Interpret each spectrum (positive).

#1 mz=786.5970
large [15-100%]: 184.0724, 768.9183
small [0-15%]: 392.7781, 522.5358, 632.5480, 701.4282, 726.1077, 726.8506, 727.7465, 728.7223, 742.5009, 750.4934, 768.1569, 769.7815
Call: Lipid: PC 36:2 (C44H84NO8P, [M+H]+). It comes off at 5082 s.
Peak formulas, by exact mass: 184.0724 C5H15NO4P+

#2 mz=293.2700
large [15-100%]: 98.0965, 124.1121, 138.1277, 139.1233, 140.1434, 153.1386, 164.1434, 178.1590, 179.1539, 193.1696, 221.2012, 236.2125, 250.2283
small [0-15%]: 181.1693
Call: Likely formula C17H32N4 ([M+H]+, ion C17H33N4+). It comes off at 5179 s.
Peak formulas, by exact mass: 98.0965 C6H12N+ | 124.1121 C8H14N+ | 138.1277 C9H16N+ | 139.1233 C8H15N2+ | 140.1434 C9H18N+ | 153.1386 C9H17N2+ | 164.1434 C11H18N+ | 178.1590 C12H20N+ | 179.1539 C11H19N2+ | 181.1693 C11H21N2+ | 193.1696 C12H21N2+ | 221.2012 C14H25N2+ (loss of C3H8N2) | 236.2125 C14H26N3+ (loss of C3H7N) | 250.2283 C15H28N3+ (loss of C2H5N)

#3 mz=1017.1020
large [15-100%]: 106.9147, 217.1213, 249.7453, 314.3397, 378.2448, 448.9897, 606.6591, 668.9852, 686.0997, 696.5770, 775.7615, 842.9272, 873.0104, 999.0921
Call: No confident match or formula. It comes off at 4484 s.

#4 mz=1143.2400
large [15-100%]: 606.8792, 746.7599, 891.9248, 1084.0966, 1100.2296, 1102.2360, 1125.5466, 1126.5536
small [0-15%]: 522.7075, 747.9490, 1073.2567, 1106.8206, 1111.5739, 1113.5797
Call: No confident match or formula. It comes off at 4673 s.

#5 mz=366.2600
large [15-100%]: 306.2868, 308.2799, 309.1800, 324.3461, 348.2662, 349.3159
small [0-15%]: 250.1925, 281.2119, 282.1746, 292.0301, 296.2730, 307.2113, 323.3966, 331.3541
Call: Unknown. It comes off at 4827 s.

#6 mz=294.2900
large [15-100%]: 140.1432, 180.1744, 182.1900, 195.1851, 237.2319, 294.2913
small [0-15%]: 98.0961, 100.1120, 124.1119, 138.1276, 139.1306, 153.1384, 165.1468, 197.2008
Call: Likely formula C18H35N3 ([M+H]+, ion C18H36N3+). It comes off at 5113 s.
Peak formulas, by exact mass: 100.1120 C6H14N+ | 138.1276 C9H16N+ | 140.1432 C9H18N+ | 180.1744 C12H22N+ | 182.1900 C12H24N+ | 195.1851 C12H23N2+ (loss of C6H13N) | 237.2319 C15H29N2+ (loss of C3H7N) | 294.2913 C18H36N3+ (precursor)

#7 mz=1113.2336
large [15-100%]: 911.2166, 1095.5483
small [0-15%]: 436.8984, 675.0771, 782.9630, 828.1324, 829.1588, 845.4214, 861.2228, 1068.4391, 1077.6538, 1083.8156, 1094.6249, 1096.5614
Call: No annotation. It comes off at 4739 s.

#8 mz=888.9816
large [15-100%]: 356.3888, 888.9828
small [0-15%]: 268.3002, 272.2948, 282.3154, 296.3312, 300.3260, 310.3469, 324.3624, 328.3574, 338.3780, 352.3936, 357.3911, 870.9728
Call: No confident match or formula. It comes off at 4572 s.

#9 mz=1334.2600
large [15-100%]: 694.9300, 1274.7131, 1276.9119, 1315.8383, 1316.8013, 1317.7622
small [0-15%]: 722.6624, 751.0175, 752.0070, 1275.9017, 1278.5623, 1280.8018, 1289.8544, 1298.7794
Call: No annotation. It comes off at 4540 s.

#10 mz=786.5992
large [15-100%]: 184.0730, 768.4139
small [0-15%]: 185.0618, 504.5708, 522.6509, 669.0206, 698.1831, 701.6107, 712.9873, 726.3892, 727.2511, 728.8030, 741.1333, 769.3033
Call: Fragments are those of a phosphatidylcholine. Mass fits PC 36:2, C44H84NO8P, as [M+H]+. It comes off at 4908 s.
Peak formulas, by exact mass: 184.0730 C5H15NO4P+

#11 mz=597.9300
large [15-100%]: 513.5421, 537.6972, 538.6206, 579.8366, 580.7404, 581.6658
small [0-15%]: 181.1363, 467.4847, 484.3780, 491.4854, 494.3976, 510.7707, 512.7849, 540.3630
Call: Unassigned. It comes off at 5123 s.

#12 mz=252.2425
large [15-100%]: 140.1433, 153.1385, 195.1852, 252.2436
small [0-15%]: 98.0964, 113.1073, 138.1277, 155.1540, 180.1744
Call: Likely formula C15H29N3 ([M+H]+, ion C15H30N3+). It comes off at 4371 s.
Peak formulas, by exact mass: 98.0964 C6H12N+ | 138.1277 C9H16N+ | 140.1433 C9H18N+ | 153.1385 C9H17N2+ (loss of C6H13N) | 155.1540 C9H19N2+ (loss of C6H11N) | 180.1744 C12H22N+ (loss of C3H8N2) | 195.1852 C12H23N2+ (loss of C3H7N) | 252.2436 C15H30N3+ (precursor)

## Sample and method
Source: Homo sapiens
Mass spectrometer: LTQ Orbitrap Velos
Time: 36 h
Material: primary human airway epithelial cells
Treatment: icMERS-CoV infection
Method: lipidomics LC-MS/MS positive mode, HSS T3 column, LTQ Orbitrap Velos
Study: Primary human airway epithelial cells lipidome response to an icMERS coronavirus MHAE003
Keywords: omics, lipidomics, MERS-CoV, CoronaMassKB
